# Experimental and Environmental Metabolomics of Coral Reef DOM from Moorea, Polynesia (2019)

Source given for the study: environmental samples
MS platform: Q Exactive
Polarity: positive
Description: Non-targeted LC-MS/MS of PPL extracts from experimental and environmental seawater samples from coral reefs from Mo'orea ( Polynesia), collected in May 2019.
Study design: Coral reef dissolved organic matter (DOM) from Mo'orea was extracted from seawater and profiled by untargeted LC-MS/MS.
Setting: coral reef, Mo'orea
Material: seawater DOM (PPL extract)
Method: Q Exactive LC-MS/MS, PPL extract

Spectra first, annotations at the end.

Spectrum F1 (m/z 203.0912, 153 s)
83.0493 40 C5H7O+
95.0857 7 C7H11+
101.0598 85 C5H9O2+
111.0441 100 C6H7O2+ (loss of C3H8O3)
111.0806 7 C7H11O+ (loss of C2H4O4)
123.0807 8 C8H11O+ (loss of CH4O4)
125.0596 7 C7H9O2+ (loss of C2H6O3)
129.0547 95 C6H9O3+ (loss of C3H6O2)
139.0758 8 C8H11O2+ (loss of CH2O2 + H2O)
147.0652 30 C6H11O4+ (loss of C3H4O)
161.0711 9
175.0867 21
185.0703 10
203.0912 39 C9H15O5+ precursor
Spectrum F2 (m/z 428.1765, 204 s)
81.0337 37 C5H5O+
97.0285 10 C5H5O2+
109.0285 100 C6H5O2+
127.0390 45 C6H7O3+
169.0497 13 C8H9O4+
229.0707 65 C10H13O6+
329.1020 11
347.1130 13
365.1241 9
375.1077 13
375.1455 9
393.1138 21
393.1578 8
411.1258 14
Spectrum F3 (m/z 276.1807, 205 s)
85.0286 100 C4H5O2+
103.0391 10 C4H7O3+
112.0758 9 C6H10NO+
143.1069 19 C8H15O2+
154.1228 47 C9H16NO+
172.1333 8 C9H18NO2+
174.1492 11 C9H20NO2+
216.1231 9 C10H18NO4+ (loss of C3H8O)
217.1077 7 C10H17O5+ (loss of C3H9N)
223.1329 6 C13H19O3+ (loss of 2 H2O + NH3)
241.1075 8
241.1436 6 C13H21O4+ (loss of H2O + NH3)
258.1703 28 C13H24NO4+ (loss of H2O)
276.1817 67 C13H26NO5+ precursor

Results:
F1 (203.0912): Composition C9H15O5+; not identified further.
F2 (428.1765): C16H30NO12+; most likely C16H26O12 as [M+NH4]+. No structure assigned.
Candidates for C16H26O12 [M+NH4]+, with the chance of each: CC(=O)OCC1OC(OCC(O)C(O)CO)C(OC(C)=O)C(OC(C)=O)C1O (0.09); CC(=O)OCC1OC(OCC(O)C(O)CO)C(O)C(OC(C)=O)C1OC(C)=O (in silico) (0.05); something else (0.86)
F3 (276.1807): [M+H]+ of CAR 6:0;O, C13H25NO5 (rule-based lipid annotation). Only the carbons, unsaturation and extra oxygens of the chain are known.
